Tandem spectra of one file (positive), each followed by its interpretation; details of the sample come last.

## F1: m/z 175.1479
LARGE (>20%)	91.055 [C7H7+ (C6H12 lost)] 105.070 [C8H9+ (C5H10 lost)] 119.086 [C9H11+ (C4H8 lost)] 133.101 [C10H13+ (C3H6 lost)] 147.117 [C11H15+ (C2H4 lost)] 175.148 [C13H19+ precursor]
MEDIUM (5-20%)	79.055 [C6H7+ (C7H12 lost)] 81.070 [C6H9+ (C7H10 lost)] 93.070 [C7H9+ (C6H10 lost)] 95.086 [C7H11+ (C6H8 lost)] 107.086 [C8H11+ (C5H8 lost)] 129.070 147.080 157.101
SMALL (<5%)	83.049 85.931 92.950 95.049 109.101 [C8H13+ (C5H6 lost)] 111.081 117.070 [C9H9+ (C4H10 lost)] 121.101 [C9H13+ (C4H6 lost)] 131.086 [C10H11+ (C3H8 lost)] 133.065 142.078 147.091 157.064 160.088
Annotation: Composition C13H19+; not identified further. Retention time: 487 s.

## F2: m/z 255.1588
LARGE (>20%)	109.101 [C8H13+ (C6H10O4 lost)] 195.138 [C12H19O2+ (C2H4O2 lost)]
MEDIUM (5-20%)	81.070 [C6H9+ (C8H14O4 lost)] 95.086 [C7H11+ (C7H12O4 lost)] 107.086 [C8H11+ (C6H12O4 lost)] 111.081 [C7H11O+ (C7H12O3 lost)] 121.101 [C9H13+ (C5H10O4 lost)] 125.096 [C8H13O+ (C6H10O3 lost)] 135.081 [C9H11O+ (C5H12O3 lost)] 137.096 [C9H13O+ (C5H10O3 lost)] 139.075 [C8H11O2+ (C6H12O2 lost)] 149.132 [C11H17+ (C3H6O4 lost)] 151.148 [C11H19+ (C3H4O4 lost)] 153.091 [C9H13O2+ (C5H10O2 lost)] 167.143 [C11H19O+ (C3H4O3 lost)] 199.096 [C10H15O4+ (C4H8 lost)] 209.116 237.148 255.160 [C14H23O4+ precursor]
SMALL (<5%)	83.086 93.070 [C7H9+ (C7H14O4 lost)] 105.070 109.065 [C7H9O+ (C7H14O3 lost)] 123.081 [C8H11O+ (C6H12O3 lost)] 123.117 133.101 135.117 145.101 147.117 177.128 181.086 [C10H13O3+ (C4H10O lost)] 191.143 [C13H19O+ (CH2O2 + H2O lost)] 193.159 [C13H21O+ (CH2O3 lost)] 219.138 237.112 237.185
Annotation: Composition C14H23O4+; not identified further. Retention time: 499 s.

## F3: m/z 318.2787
LARGE (>20%)	91.055 [C7H7+] 226.216 [C14H28NO+ (C7H8 lost)] 318.279 [C21H36NO+ precursor]
SMALL (<5%)	105.070 107.086 109.101 199.169 237.148 250.178 277.141 300.164 300.199 301.145
Annotation: C21H36NO+; most likely C21H36NO as [M]+. No structure assigned. Retention time: 482 s.
Candidates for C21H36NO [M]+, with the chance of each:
  CC(=O)CCCCCCCCCC[N+](C)(C)Cc1ccccc1 (in silico): 18%
  something else: 82%

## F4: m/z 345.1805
LARGE (>20%)	135.080 [C9H11O+] 234.112 [C13H16NO3+ (C6H9NO lost)]
MEDIUM (5-20%)	107.050 [C7H7O+] 173.096 [C12H13O+ (C7H12N2O3 lost)]
SMALL (<5%)	147.080 161.096
Annotation: Composition C19H25N2O4+; not identified further. Retention time: 492 s.

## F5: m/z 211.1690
LARGE (>20%)	81.070 [C6H9+ (C7H14O2 lost)] 83.086 [C6H11+ (C7H12O2 lost)] 93.070 [C7H9+ (C6H14O2 lost)] 95.086 [C7H11+ (C6H12O2 lost)] 97.102 [C7H13+ (C6H10O2 lost)] 105.070 [C8H9+ (C5H14O2 lost)] 107.086 [C8H11+ (C5H12O2 lost)] 109.101 [C8H13+ (C5H10O2 lost)] 119.086 133.101 [C10H13+ (C3H10O2 lost)] 147.117 [C11H15+ (C2H8O2 lost)] 175.148 [C13H19+ (2 H2O lost)] 193.159 [C13H21O+ (H2O lost)]
MEDIUM (5-20%)	79.055 [C6H7+ (C7H16O2 lost)] 80.948 83.050 [C5H7O+ (C8H16O lost)] 91.055 [C7H7+ (C6H16O2 lost)] 95.050 [C6H7O+ (C7H16O lost)] 97.065 [C6H9O+ (C7H14O lost)] 99.081 [C6H11O+ (C7H12O lost)] 105.034 109.065 [C7H9O+ (C6H14O lost)] 111.081 [C7H11O+ (C6H12O lost)] 121.101 [C9H13+ (C4H10O2 lost)] 123.081 [C8H11O+ (C5H12O lost)] 123.117 [C9H15+ (C4H8O2 lost)] 135.117 [C10H15+ (C3H8O2 lost)] 137.096 [C9H13O+ (C4H10O lost)] 149.060 149.133 [C11H17+ (C2H6O2 lost)] 151.076 151.111 [C10H15O+ (C3H8O lost)] 151.148 [C11H19+ (C2H4O2 lost)] 169.098 193.123 211.169 [C13H23O2+ precursor]
Annotation: Composition C13H23O2+; not identified further. Retention time: 488 s.

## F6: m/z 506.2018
LARGE (>20%)	149.023 [C8H5O3+] 207.065 [C11H11O4+] 265.107 [C14H17O5+]
SMALL (<5%)	161.060 171.138 [C10H19O2+] 189.054
Annotation: Composition C25H32NO10+; not identified further. Likely class: Carboxylic acids and derivatives. Retention time: 493 s.

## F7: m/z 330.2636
LARGE (>20%)	85.029 [C4H5O2+] 330.264 [C18H36NO4+ precursor]
MEDIUM (5-20%)	95.086 [C7H11+] 271.190 [C15H27O4+ (C3H9N lost)]
SMALL (<5%)	81.070 [C6H9+] 90.977 144.102 155.107 169.159 220.934
Annotation: [M+H]+ of CAR 11:0, C18H35NO4 (rule-based lipid annotation). Retention time: 504 s.

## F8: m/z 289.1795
LARGE (>20%)	90.977 95.050 [C6H7O+ (C12H18O2 lost)] 109.065 [C7H9O+ (C11H16O2 lost)] 109.101 [C8H13+ (C10H12O3 lost)] 151.075 [C9H11O2+ (C9H14O lost)] 271.170 [C18H23O2+ (H2O lost)] 289.180 [C18H25O3+ precursor]
MEDIUM (5-20%)	81.071 [C6H9+] 95.086 [C7H11+ (C11H14O3 lost)] 107.086 [C8H11+ (C10H14O3 lost)] 119.086 [C9H11+ (C9H14O3 lost)] 123.081 [C8H11O+ (C10H14O2 lost)] 133.101 [C10H13+ (C8H12O3 lost)] 135.081 [C9H11O+ (C9H14O2 lost)] 137.096 [C9H13O+ (C9H12O2 lost)] 143.086 [C11H11+ (C7H14O3 lost)] 145.101 [C11H13+ (C7H12O3 lost)] 147.080 [C10H11O+ (C8H14O2 lost)] 157.102 [C12H13+ (C6H12O3 lost)] 159.117 [C12H15+ (C6H10O3 lost)] 171.117 [C13H15+ (C5H10O3 lost)] 173.096 [C12H13O+ (C6H12O2 lost)] 175.076 [C11H11O2+ (C7H14O lost)] 187.112 [C13H15O+ (C5H10O2 lost)] 203.144 [C14H19O+ (C4H6O2 lost)] 213.128 [C15H17O+ (C3H8O2 lost)] 220.935 229.122 229.159 [C16H21O+ (C2H4O2 lost)] 231.138 [C15H19O2+ (C3H6O lost)] 233.118 [C14H17O3+ (C4H8 lost)] 243.139 [C16H19O2+ (C2H6O lost)] 243.174 [C17H23O+ (CH2O2 lost)] 253.159 [C18H21O+ (2 H2O lost)] 271.107 271.134
Annotation: Composition C18H25O3+; not identified further. Retention time: 468 s.

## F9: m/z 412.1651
LARGE (>20%)	107.049 [C7H7O+ hydroxybenzyl] 278.129 [C17H16N3O+ from *Nc1ncc(-c2ccc(O)cc2)nc1Cc1ccccc1] 412.165 [C25H22N3O3+ precursor]
MEDIUM (5-20%)	200.082 [C11H10N3O+] 261.102 [C17H13N2O+ from *c1ncc(-c2ccc(O)cc2)nc1Cc1ccccc1] 288.113
SMALL (<5%)	87.045 [C4H7O2+] 91.055 [C7H7+ benzyl/tropylium] 95.049 96.081 173.071 359.185 371.143 371.183 377.199 394.156
Annotation: C25H21N3O3, seen as [M+H]+; assigned to Coelenteramide, O=C(Cc1ccc(O)cc1)Nc1ncc(-c2ccc(O)cc2)nc1Cc1ccccc1. Retention time: 470 s.
Candidates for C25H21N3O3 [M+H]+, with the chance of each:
  Coelenteramide, O=C(Cc1ccc(O)cc1)Nc1ncc(-c2ccc(O)cc2)nc1Cc1ccccc1: 98%
  something else: 2%

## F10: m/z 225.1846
LARGE (>20%)	81.070 [C6H9+ (C8H16O2 lost)] 93.070 [C7H9+ (C7H16O2 lost)] 95.086 [C7H11+ (C7H14O2 lost)] 107.086 [C8H11+ (C6H14O2 lost)] 109.065 [C7H9O+ (C7H16O lost)] 109.101 [C8H13+ (C6H12O2 lost)] 111.081 [C7H11O+ (C7H14O lost)] 119.086 [C9H11+ (C5H14O2 lost)] 121.101 [C9H13+ (C5H12O2 lost)] 133.101 137.096 [C9H13O+ (C5H12O lost)] 147.117 [C11H15+ (C3H10O2 lost)] 163.148 [C12H19+ (C2H6O2 lost)] 189.164 [C14H21+ (2 H2O lost)] 207.174 [C14H23O+ (H2O lost)] 225.185 [C14H25O2+ precursor]
MEDIUM (5-20%)	79.055 [C6H7+ (C8H18O2 lost)] 83.086 [C6H11+ (C8H14O2 lost)] 85.029 [C4H5O2+ (C10H20 lost)] 91.055 [C7H7+ (C7H18O2 lost)] 95.049 [C6H7O+ (C8H18O lost)] 97.065 [C6H9O+ (C8H16O lost)] 99.044 [C5H7O2+ (C9H18 lost)] 105.070 [C8H9+ (C6H16O2 lost)] 123.081 [C8H11O+ (C6H14O lost)] 123.117 [C9H15+ (C5H10O2 lost)] 125.096 [C8H13O+ (C6H12O lost)] 135.117 [C10H15+ (C4H10O2 lost)] 149.096 149.132 [C11H17+ (C3H8O2 lost)] 151.112 [C10H15O+ (C4H10O lost)] 161.132 [C12H17+ (C2H8O2 lost)] 165.091 165.128 [C11H17O+ (C3H8O lost)] 179.106 207.138
Annotation: Composition C14H25O2+; not identified further. Retention time: 479 s.

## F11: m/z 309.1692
LARGE (>20%)	83.086 [C6H11+] 149.023 [C8H5O3+ (C9H20O2 lost)]
MEDIUM (5-20%)	95.086 [C7H11+] 97.065 [C6H9O+] 143.143 [C9H19O+ (C8H6O4 lost)] 155.106 [C9H15O2+ (C8H10O3 lost)] 167.034 [C8H7O4+ (C9H18O lost)] 263.164 [C16H23O3+ (CH2O2 lost)] 291.159 [C17H23O4+ (H2O lost)] 291.195 309.168 [C17H25O5+ precursor]
SMALL (<5%)	81.070 93.070 [C7H9+] 95.050 105.070 107.086 [C8H11+] 109.065 109.101 113.096 [C7H13O+ (C10H12O4 lost)] 119.086 121.101 [C9H13+ (C8H12O5 lost)] 123.081 125.133 [C9H17+ (C8H8O5 lost)] 133.101 145.101 147.117 149.096 161.096 165.091 171.117 189.127 203.144 207.102 231.138 245.154 273.149
Annotation: Composition C17H25O5+; not identified further. Retention time: 494 s.

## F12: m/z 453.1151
LARGE (>20%)	149.023 [C8H5O3+] 207.065 [C11H11O4+] 247.058 [C11H12NaO5+] 265.107 [C14H17O5+ (C8H5NaO4 lost)] 305.099 [C14H18NaO6+ (C8H4O3 lost)] 453.116 [C22H22NaO9+ precursor]
SMALL (<5%)	79.055 85.065 93.070 95.086 97.065 99.043 109.065 109.102 121.066 121.102 123.081 133.101 135.081 143.085 157.101 161.060 161.096 171.117 175.112 185.095 189.016 189.055 [C11H9O3+] 217.122 229.048 [C11H10NaO4+] 243.871 287.091 [C14H16NaO5+ (C8H6O4 lost)] 395.074 417.229 418.192 435.215
Annotation: C22H22NaO9+; most likely C22H22O9 as [M+Na]+. No structure assigned. Retention time: 468 s.

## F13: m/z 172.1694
LARGE (>20%)	172.170 [C10H22NO+ precursor]
MEDIUM (5-20%)	116.107 [C6H14NO+ (C4H8 lost)] 130.159 [C8H20N+ (C2H2O lost)]
SMALL (<5%)	88.953 111.080 112.076 126.091 154.086
Annotation: C10H22NO+; most likely C10H21NO as [M+H]+. No structure assigned. Likely class: Carboxylic acids and derivatives. Retention time: 498 s.
Candidates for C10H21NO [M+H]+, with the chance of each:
  N,N-Dibutylacetamide, CCCCN(CCCC)C(C)=O: 17%
  something else: 83%

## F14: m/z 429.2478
LARGE (>20%)	209.117 [C12H17O3+] 237.112 [C13H17O4+ (C9H20O4 lost)] 293.174 411.238 [C22H35O7+ (H2O lost)]
MEDIUM (5-20%)	153.055 [C8H9O3+] 181.049 [C9H9O4+] 191.107 [C12H15O2+] 219.101 [C13H15O3+] 355.176 [C18H27O7+ (C4H10O lost)]
SMALL (<5%)	83.050 93.070 95.049 111.044 119.086 121.102 125.060 135.081 145.101 163.112 173.096 265.180
Annotation: C22H37O8+; most likely C22H36O8 as [M+H]+. No structure assigned. Retention time: 487 s.

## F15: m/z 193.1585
LARGE (>20%)	81.070 [C6H9+ (C7H12O lost)] 91.055 [C7H7+ (C6H14O lost)] 93.070 [C7H9+ (C6H12O lost)] 95.086 [C7H11+ (C6H10O lost)] 105.070 [C8H9+ (C5H12O lost)] 107.086 [C8H11+ (C5H10O lost)] 109.101 [C8H13+ (C5H8O lost)] 119.086 [C9H11+ (C4H10O lost)] 133.101 [C10H13+ (C3H8O lost)] 135.117 [C10H15+ (C3H6O lost)] 147.117 [C11H15+ (C2H6O lost)] 175.111 175.148 [C13H19+ (H2O lost)] 193.158 [C13H21O+ precursor]
MEDIUM (5-20%)	79.055 [C6H7+ (C7H14O lost)] 95.050 [C6H7O+ (C7H14 lost)] 97.065 [C6H9O+ (C7H12 lost)] 109.065 [C7H9O+ (C6H12 lost)] 111.081 [C7H11O+ (C6H10 lost)] 121.101 [C9H13+ (C4H8O lost)] 123.081 [C8H11O+ (C5H10 lost)] 123.117 [C9H15+ (C4H6O lost)] 129.021 133.065 135.081 [C9H11O+ (C4H10 lost)] 137.096 [C9H13O+ (C4H8 lost)] 147.080 149.132 [C11H17+ (C2H4O lost)] 151.076 151.087 151.112 [C10H15O+ (C3H6 lost)] 161.060 161.097 165.091 165.128 [C11H17O+ (C2H4 lost)] 175.075
Annotation: Composition C13H21O+; not identified further. May be an in-source fragment. Retention time: 488 s.

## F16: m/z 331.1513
LARGE (>20%)	85.029 [C4H5O2+] 183.135 [C9H20NaO2+ (C8H4O3 lost)] 331.152 [C17H24NaO5+ precursor]
MEDIUM (5-20%)	81.071 [C6H9+] 86.032 93.070 [C7H9+] 95.086 [C7H11+] 105.071 [C8H9+] 107.086 [C8H11+] 109.065 [C7H9O+] 119.086 [C9H11+] 135.081 [C9H11O+ (C8H13NaO4 lost)] 171.005 215.107 [C14H15O2+ (C3H9NaO3 lost)] 272.195 285.185 313.144 313.180
SMALL (<5%)	79.055 [C6H7+] 95.050 [C6H7O+] 109.102 [C8H13+] 121.101 [C9H13+] 133.101 [C10H13+ (C7H11NaO5 lost)] 143.085 [C11H11+ (C6H13NaO5 lost)] 145.101 [C11H13+ (C6H11NaO5 lost)] 147.081 [C10H11O+ (C7H13NaO4 lost)] 149.097 [C10H13O+ (C7H11NaO4 lost)] 161.096 [C11H13O+ (C6H11NaO4 lost)] 173.096 [C12H13O+ (C5H11NaO4 lost)] 185.133 [C14H17+ (C3H7NaO5 lost)] 187.111 [C13H15O+ (C4H9NaO4 lost)] 189.016 [C8H6NaO4+ (C9H18O lost)] 225.128 [C16H17O+ (CH7NaO4 lost)] 229.123 [C15H17O2+ (C2H7NaO3 lost)] 271.133 [C17H19O3+ (H5NaO2 lost)] 295.169
Annotation: C17H24NaO5+; most likely C17H24O5 as [M+Na]+. No structure assigned. Likely class: Benzene and substituted derivatives. Retention time: 505 s.

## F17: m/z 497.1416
LARGE (>20%)	149.023 [C8H5O3+] 193.049 [C10H9O4+] 207.065 [C11H11O4+] 251.091 [C13H15O5+] 497.142 [C24H26NaO10+ precursor]
MEDIUM (5-20%)	265.106 291.083 439.099
SMALL (<5%)	97.065 121.101 131.085 135.081 161.060 [C10H9O2+] 175.111 182.154 189.055 [C11H9O3+] 233.043 247.058 273.073 287.089 349.125
Annotation: C24H26NaO10+; most likely C24H26O10 as [M+Na]+. No structure assigned. Retention time: 474 s.

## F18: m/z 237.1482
LARGE (>20%)	83.050 [C5H7O+ (C9H14O2 lost)] 83.086 [C6H11+ (C8H10O3 lost)] 95.086 [C7H11+ (C7H10O3 lost)] 107.086 [C8H11+ (C6H10O3 lost)] 109.102 [C8H13+ (C6H8O3 lost)] 121.101 [C9H13+ (C5H8O3 lost)] 149.132 [C11H17+ (C3H4O3 lost)] 159.117 [C12H15+ (C2H6O3 lost)] 161.096 [C11H13O+ (C3H8O2 lost)] 173.133 [C13H17+ (CH2O2 + H2O lost)] 177.091 177.127 [C12H17O+ (C2H4O2 lost)] 179.107 [C11H15O2+ (C3H6O lost)] 191.143 [C13H19O+ (CH2O2 lost)] 194.096 195.138 201.127 [C14H17O+ (2 H2O lost)] 219.138 [C14H19O2+ (H2O lost)] 237.148 [C14H21O3+ precursor]
MEDIUM (5-20%)	81.070 [C6H9+ (C8H12O3 lost)] 93.070 [C7H9+ (C7H12O3 lost)] 97.065 [C6H9O+ (C8H12O2 lost)] 105.070 [C8H9+ (C6H12O3 lost)] 109.065 [C7H9O+ (C7H12O2 lost)] 111.044 119.086 [C9H11+ (C5H10O3 lost)] 125.096 131.085 [C10H11+ (C4H10O3 lost)] 133.101 [C10H13+ (C4H8O3 lost)] 135.080 [C9H11O+ (C5H10O2 lost)] 137.096 [C9H13O+ (C5H8O2 lost)] 139.076 [C8H11O2+ (C6H10O lost)] 145.102 [C11H13+ (C3H8O3 lost)] 149.096 [C10H13O+ (C4H8O2 lost)] 153.091 163.112 [C11H15O+ (C3H6O2 lost)]
Annotation: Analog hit: Dihydroartemisinin | CC1CCC2C(C)C(O)OC3OC4(C)CCC1C32OO4 | [M+H-2H2O]+ | delta -12.0000 | -C. Ion formula C14H21O3+. Treat the relationship as a lead only. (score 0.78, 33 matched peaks). Retention time: 489 s.

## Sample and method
Source given for the study: environmental samples
MS platform: Q Exactive
Preparation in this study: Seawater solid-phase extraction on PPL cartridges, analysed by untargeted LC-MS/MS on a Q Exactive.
Material: coastal sea water DOM
Extract: PPL solid-phase extraction
Project: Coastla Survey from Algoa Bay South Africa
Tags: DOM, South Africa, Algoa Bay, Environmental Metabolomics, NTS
